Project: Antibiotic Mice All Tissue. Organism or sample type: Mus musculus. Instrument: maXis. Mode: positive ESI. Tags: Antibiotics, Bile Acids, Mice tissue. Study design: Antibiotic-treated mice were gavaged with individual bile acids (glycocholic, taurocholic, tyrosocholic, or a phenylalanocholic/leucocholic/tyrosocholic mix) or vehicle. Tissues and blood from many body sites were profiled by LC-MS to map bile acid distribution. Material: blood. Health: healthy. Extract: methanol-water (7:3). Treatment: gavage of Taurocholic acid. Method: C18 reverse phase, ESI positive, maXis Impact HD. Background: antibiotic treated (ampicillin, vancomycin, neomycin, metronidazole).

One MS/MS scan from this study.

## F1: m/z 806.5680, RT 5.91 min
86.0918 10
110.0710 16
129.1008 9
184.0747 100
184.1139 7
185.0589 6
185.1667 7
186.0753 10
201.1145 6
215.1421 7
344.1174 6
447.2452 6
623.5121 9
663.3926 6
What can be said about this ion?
phosphatidylcholine; PC 38:6; C46H80NO8P; [M+H]+. Sum composition; the individual chains are not resolved.
Peak formulas, by exact mass: 185.0589: C12H9O2+; 186.0753: C8H12NO4+; 215.1421: C15H19O+; 623.5121: C38H72O4P+
